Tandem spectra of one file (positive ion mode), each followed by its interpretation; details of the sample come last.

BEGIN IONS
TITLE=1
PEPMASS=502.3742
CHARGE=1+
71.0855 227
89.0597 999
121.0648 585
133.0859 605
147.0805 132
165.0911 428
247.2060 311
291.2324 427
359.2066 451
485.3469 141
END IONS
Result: Composition C27H52NO7+; not identified further. Class: Benzene and substituted derivatives. (p = 1.00). Retention 639 s.
Peaks:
m/z 485.3469 C27H49O7+ (NH3 lost)
m/z 359.2066 C18H31O7+
m/z 247.2060 C17H27O+
m/z 165.0911 C10H13O2+
m/z 147.0805 C10H11O+
m/z 121.0648 C8H9O+
m/z 71.0855 C5H11+

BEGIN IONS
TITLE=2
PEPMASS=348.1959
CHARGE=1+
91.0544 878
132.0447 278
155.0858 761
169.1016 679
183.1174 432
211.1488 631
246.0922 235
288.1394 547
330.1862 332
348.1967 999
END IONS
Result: Composition C23H26NO2+; not identified further. (p = 0.98). Retention 639 s.
Peaks:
m/z 348.1967 C23H26NO2+ (precursor)
m/z 330.1862 C23H24NO+ (H2O lost)
m/z 288.1394 C20H18NO+ (C3H8O lost)
m/z 246.0922 C17H12NO+
m/z 211.1488 C16H19+
m/z 183.1174 C14H15+
m/z 169.1016 C13H13+
m/z 155.0858 C12H11+
m/z 132.0447 C8H6NO+
m/z 91.0544 C7H7+

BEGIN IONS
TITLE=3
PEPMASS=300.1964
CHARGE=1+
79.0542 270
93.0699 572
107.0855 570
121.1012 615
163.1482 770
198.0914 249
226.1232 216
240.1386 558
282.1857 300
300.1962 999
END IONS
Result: Likely formula C19H25NO2 ([M+H]+, ion C19H26NO2+). (p = 0.87). Retention 643 s.
Peaks:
m/z 300.1962 C19H26NO2+ (precursor)
m/z 282.1857 C19H24NO+ (H2O lost)
m/z 240.1386 C16H18NO+ (C3H8O lost)
m/z 226.1232 C15H16NO+ (C4H10O lost)
m/z 198.0914 C13H12NO+
m/z 163.1482 C12H19+
m/z 121.1012 C9H13+
m/z 107.0855 C8H11+
m/z 93.0699 C7H9+
m/z 79.0542 C6H7+

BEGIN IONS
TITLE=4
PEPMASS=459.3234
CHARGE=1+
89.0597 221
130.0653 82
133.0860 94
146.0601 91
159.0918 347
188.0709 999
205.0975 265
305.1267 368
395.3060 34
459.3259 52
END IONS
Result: Likely formula C27H42N2O4 ([M+H]+, ion C27H43N2O4+). Class: Carboxylic acids and derivatives. (p = 0.98). Retention 646 s.
Peaks:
m/z 459.3259 C27H43N2O4+ (precursor)
m/z 205.0975 C11H13N2O2+
m/z 188.0709 C11H10NO2+
m/z 159.0918 C10H11N2+
m/z 146.0601 C9H8NO+
m/z 130.0653 C9H8N+

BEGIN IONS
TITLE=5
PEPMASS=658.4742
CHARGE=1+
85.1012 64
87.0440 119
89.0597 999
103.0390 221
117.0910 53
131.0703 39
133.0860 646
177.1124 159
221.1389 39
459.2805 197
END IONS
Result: Level 3: related to the [M+NH4]+ ion of Polidocanol, CCCCCCCCCCCCOCCOCCOCCOCCOCCOCCOCCOCCOCCO, with +C2H2O2 (+58.0055 Da). 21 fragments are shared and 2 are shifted. So [M+NH4]+ of C32H64O12. The link is tentative. Retention 650 s.
Peaks:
m/z 221.1389 C10H21O5+
m/z 177.1124 C8H17O4+
m/z 133.0860 C6H13O3+
m/z 131.0703 C6H11O3+
m/z 117.0910 C6H13O2+
m/z 103.0390 C4H7O3+
m/z 89.0597 C4H9O2+
m/z 87.0440 C4H7O2+
m/z 85.1012 C6H13+

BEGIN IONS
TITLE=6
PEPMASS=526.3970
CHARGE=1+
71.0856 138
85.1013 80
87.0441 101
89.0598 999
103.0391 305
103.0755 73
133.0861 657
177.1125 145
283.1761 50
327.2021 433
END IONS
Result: Likely formula C26H52O9 ([M+NH4]+, ion C26H56NO9+). (p = 0.97). Retention 652 s.
Peaks:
m/z 327.2021 C14H31O8+
m/z 283.1761 C12H27O7+
m/z 177.1125 C8H17O4+
m/z 133.0861 C6H13O3+
m/z 103.0755 C5H11O2+
m/z 103.0391 C4H7O3+
m/z 89.0598 C4H9O2+
m/z 87.0441 C4H7O2+
m/z 85.1013 C6H13+
m/z 71.0856 C5H11+

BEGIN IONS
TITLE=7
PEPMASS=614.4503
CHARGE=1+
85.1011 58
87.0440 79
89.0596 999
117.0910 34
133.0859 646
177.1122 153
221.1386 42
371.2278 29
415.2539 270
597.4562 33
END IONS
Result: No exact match. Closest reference: Polidocanol, CCCCCCCCCCCCOCCOCCOCCOCCOCCOCCOCCOCCOCCO ([M+NH4]+ 600.4681), shifted by +13.9793 (+O -H2). (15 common, 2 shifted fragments) Likely C30H60O11, observed as [M+NH4]+. The formula is firmer than the structure. Retention 652 s.
Peaks:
m/z 415.2539 C18H39O10+
m/z 371.2278 C16H35O9+
m/z 221.1386 C10H21O5+
m/z 177.1122 C8H17O4+
m/z 133.0859 C6H13O3+
m/z 117.0910 C6H13O2+
m/z 89.0596 C4H9O2+
m/z 87.0440 C4H7O2+
m/z 85.1011 C6H13+

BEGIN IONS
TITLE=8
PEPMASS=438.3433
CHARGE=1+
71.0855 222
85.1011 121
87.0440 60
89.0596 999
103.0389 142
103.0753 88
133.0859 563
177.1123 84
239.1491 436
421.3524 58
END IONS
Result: Likely formula C22H44O7 ([M+NH4]+, ion C22H48NO7+). (p = 0.91). Retention 653 s.
Candidates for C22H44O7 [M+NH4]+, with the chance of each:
3,6,9,12,15-Pentaoxaheptacosanoicacid, CCCCCCCCCCCCOCCOCCOCCOCCOCC(=O)O: 30%
CCCCCCCCCCCCOC(=O)COCCOCCOCCOCCO (in silico): 3%
none of these: 67%
Peaks:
m/z 239.1491 C10H23O6+
m/z 177.1123 C8H17O4+
m/z 133.0859 C6H13O3+
m/z 103.0753 C5H11O2+
m/z 103.0389 C4H7O3+
m/z 89.0596 C4H9O2+
m/z 87.0440 C4H7O2+
m/z 85.1011 C6H13+
m/z 71.0855 C5H11+

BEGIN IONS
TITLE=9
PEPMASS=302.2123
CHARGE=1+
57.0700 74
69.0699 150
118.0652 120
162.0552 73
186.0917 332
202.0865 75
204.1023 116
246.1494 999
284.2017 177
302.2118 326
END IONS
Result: Likely formula C19H27NO2 ([M+H]+, ion C19H28NO2+). (p = 0.89). Retention 654 s.
Peaks:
m/z 302.2118 C19H28NO2+ (precursor)
m/z 284.2017 C19H26NO+ (H2O lost)
m/z 246.1494 C15H20NO2+ (C4H8 lost)
m/z 204.1023 C12H14NO2+ (C7H14 lost)
m/z 202.0865 C12H12NO2+
m/z 186.0917 C12H12NO+
m/z 162.0552 C9H8NO2+
m/z 118.0652 C8H8N+
m/z 69.0699 C5H9+
m/z 57.0700 C4H9+

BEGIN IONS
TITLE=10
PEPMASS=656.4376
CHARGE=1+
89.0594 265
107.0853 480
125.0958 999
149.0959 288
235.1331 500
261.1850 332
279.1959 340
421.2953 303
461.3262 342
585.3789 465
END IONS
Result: Likely formula C35H58O10 ([M+NH4]+, ion C35H62NO10+). (p = 0.99). Retention 654 s.
Peaks:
m/z 585.3789 C35H53O7+ (H9NO3 lost)
m/z 461.3262 C28H45O5+
m/z 421.2953 C25H41O5+
m/z 279.1959 C17H27O3+
m/z 261.1850 C17H25O2+
m/z 235.1331 C14H19O3+
m/z 149.0959 C10H13O+
m/z 125.0958 C8H13O+
m/z 107.0853 C8H11+

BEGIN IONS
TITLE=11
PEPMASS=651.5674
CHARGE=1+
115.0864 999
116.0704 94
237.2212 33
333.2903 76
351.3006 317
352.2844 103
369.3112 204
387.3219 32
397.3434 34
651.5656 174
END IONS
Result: Likely formula C39H74N2O5 ([M+H]+, ion C39H75N2O5+). Class: Carboxylic acids and derivatives. (p = 0.99). Retention 655 s.
Candidates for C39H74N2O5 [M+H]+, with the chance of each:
CCCCCCCCC=CCCCCCCCC(=O)OC(CCCCCCCCCCCCC)CC(=O)NC(CCCN)C(=O)O (in silico): 9%
CCCCCCCCC=CCCCCCCCC(=O)OC(CCCCCCCC)CCCCCCC(=O)NC(CCCN)C(=O)O: 7%
none of these: 84%
Peaks:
m/z 651.5656 C39H75N2O5+ (precursor)
m/z 369.3112 C21H41N2O3+
m/z 352.2844 C21H38NO3+
m/z 351.3006 C21H39N2O2+
m/z 333.2903 C21H37N2O+
m/z 116.0704 C5H10NO2+
m/z 115.0864 C5H11N2O+

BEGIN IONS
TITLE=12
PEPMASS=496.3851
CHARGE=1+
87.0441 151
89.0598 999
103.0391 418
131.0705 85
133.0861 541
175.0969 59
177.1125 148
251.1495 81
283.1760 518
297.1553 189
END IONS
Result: Likely formula C25H50O8 ([M+NH4]+, ion C25H54NO8+). Class: Carboxylic acids and derivatives. (p = 0.95). Retention 661 s.
Candidates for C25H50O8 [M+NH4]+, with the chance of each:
CCCCCCCCCCCCCOCCOCCOCCOCCOCCOCC(=O)O: 7%
CCCCCCCCCCCCCOC(=O)COCCOCCOCCOCCOCCO (in silico): 3%
none of these: 90%
Peaks:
m/z 297.1553 C12H25O8+
m/z 283.1760 C12H27O7+
m/z 251.1495 C11H23O6+
m/z 177.1125 C8H17O4+
m/z 175.0969 C8H15O4+
m/z 133.0861 C6H13O3+
m/z 131.0705 C6H11O3+
m/z 103.0391 C4H7O3+
m/z 89.0598 C4H9O2+
m/z 87.0441 C4H7O2+

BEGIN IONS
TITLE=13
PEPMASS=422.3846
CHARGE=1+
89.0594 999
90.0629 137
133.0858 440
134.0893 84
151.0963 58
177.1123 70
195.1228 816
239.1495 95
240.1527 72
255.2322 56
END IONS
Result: Likely formula C23H48O5 ([M+NH4]+, ion C23H52NO5+). (p = 0.92). Retention 668 s.
Candidates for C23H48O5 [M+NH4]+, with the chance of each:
2-[2-[2-(2-pentadecoxyethoxy)ethoxy]ethoxy]ethanol, CCCCCCCCCCCCCCCOCCOCCOCCOCCO: 48%
none of these: 52%
Peaks:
m/z 195.1228 C8H19O5+
m/z 151.0963 C6H15O4+

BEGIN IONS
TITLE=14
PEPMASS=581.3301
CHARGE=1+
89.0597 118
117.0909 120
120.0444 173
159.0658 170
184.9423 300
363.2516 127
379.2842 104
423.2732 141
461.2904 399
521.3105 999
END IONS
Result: Likely formula C29H50O10 ([M+Na]+, ion C29H50NaO10+). (p = 0.94). Retention 669 s.
Peaks:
m/z 461.2904 C27H41O6+
m/z 379.2842 C23H39O4+
m/z 159.0658 C7H11O4+
m/z 117.0909 C6H13O2+
m/z 89.0597 C4H9O2+

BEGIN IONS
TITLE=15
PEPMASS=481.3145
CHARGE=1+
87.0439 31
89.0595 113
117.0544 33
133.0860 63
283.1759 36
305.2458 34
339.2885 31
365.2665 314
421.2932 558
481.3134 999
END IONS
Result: Likely formula C25H46O7 ([M+Na]+, ion C25H46NaO7+). (p = 0.96). Retention 670 s.
Candidates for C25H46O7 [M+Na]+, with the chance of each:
CCCCCCCCCCCCCCCC(CC(=O)OC(CO)COC(C)=O)OC(C)=O: 10%
none of these: 90%
Peaks:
m/z 481.3134 C25H46NaO7+ (precursor)
m/z 421.2932 C23H42NaO5+ (C2H4O2 lost)
m/z 365.2665 C20H38NaO4+
m/z 305.2458 C18H34NaO2+
m/z 283.1759 C12H27O7+
m/z 117.0544 C5H9O3+
m/z 87.0439 C4H7O2+

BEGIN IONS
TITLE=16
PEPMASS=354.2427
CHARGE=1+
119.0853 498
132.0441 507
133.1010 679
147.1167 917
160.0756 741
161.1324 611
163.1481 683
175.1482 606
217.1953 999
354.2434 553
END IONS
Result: Composition C23H32NO2+; not identified further. (p = 0.96). Retention 671 s.
Peaks:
m/z 354.2434 C23H32NO2+ (precursor)
m/z 217.1953 C16H25+
m/z 175.1482 C13H19+
m/z 163.1481 C12H19+
m/z 161.1324 C12H17+
m/z 160.0756 C10H10NO+
m/z 147.1167 C11H15+
m/z 133.1010 C10H13+
m/z 132.0441 C8H6NO+
m/z 119.0853 C9H11+

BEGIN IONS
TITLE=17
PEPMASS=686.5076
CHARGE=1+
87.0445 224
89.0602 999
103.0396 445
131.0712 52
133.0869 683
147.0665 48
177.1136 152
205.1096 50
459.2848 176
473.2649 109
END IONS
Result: Likely formula C34H68O12 ([M+NH4]+, ion C34H72NO12+). (p = 0.98). Retention 674 s.
Candidates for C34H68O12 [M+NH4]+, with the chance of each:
CCCCCCCCCCCCCC(=O)OCCOCCOCCOCCOCCOCCOCCOCCOCCOCCO: 48%
CCCCCCCCCCCCCCOCCOCCOCCOCCOCCOCCOCCOCCOCCOCC(=O)O: 3%
none of these: 49%
Peaks:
m/z 133.0869 C6H13O3+
m/z 131.0712 C6H11O3+
m/z 103.0396 C4H7O3+
m/z 89.0602 C4H9O2+
m/z 87.0445 C4H7O2+

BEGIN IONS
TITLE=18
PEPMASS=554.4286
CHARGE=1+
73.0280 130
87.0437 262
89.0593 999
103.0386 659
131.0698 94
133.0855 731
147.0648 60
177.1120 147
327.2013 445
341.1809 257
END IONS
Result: Likely formula C28H56O9 ([M+NH4]+, ion C28H60NO9+). Class: Carboxylic acids and derivatives. (p = 0.95). Retention 675 s.
Peaks:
m/z 341.1809 C14H29O9+
m/z 327.2013 C14H31O8+
m/z 177.1120 C8H17O4+
m/z 147.0648 C6H11O4+
m/z 133.0855 C6H13O3+
m/z 131.0698 C6H11O3+
m/z 103.0386 C4H7O3+
m/z 89.0593 C4H9O2+
m/z 87.0437 C4H7O2+
m/z 73.0280 C3H5O2+

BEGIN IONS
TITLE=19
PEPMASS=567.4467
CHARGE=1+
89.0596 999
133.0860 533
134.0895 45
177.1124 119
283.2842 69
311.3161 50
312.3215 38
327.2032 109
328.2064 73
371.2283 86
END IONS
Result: Likely formula C30H62O9 ([M+H]+, ion C30H63O9+). (p = 0.96). Retention 685 s.
Candidates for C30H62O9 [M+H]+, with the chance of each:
CCCCCCCCCCCCCCOCCOCCOCCOCCOCCOCCOCCOCCO: 30%
none of these: 70%
Peaks:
m/z 371.2283 C16H35O9+
m/z 177.1124 C8H17O4+
m/z 133.0860 C6H13O3+
m/z 89.0596 C4H9O2+

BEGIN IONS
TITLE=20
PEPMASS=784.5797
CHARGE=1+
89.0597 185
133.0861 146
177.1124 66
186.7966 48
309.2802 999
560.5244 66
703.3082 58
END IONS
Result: Likely formula C40H78O13 ([M+NH4]+, ion C40H82NO13+). (p = 0.95). Retention 696 s.
Candidates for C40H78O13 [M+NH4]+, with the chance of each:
CCCCCCCCC=CCCCCCCCC(=O)OCCOCCOCCOCCOCCOCCOCCOCCOCCOCCOCCO (in silico): 20%
none of these: 80%
Peaks:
m/z 560.5244 C33H70NO5+
m/z 309.2802 C20H37O2+
m/z 177.1124 C8H17O4+
m/z 133.0861 C6H13O3+
m/z 89.0597 C4H9O2+

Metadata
Species: Burkholderia
Acquired on: Orbitrap ID-X
Method: Orbitrap ID-X LC-MS/MS
Medium: 2S4G
Extract: butanol
Project: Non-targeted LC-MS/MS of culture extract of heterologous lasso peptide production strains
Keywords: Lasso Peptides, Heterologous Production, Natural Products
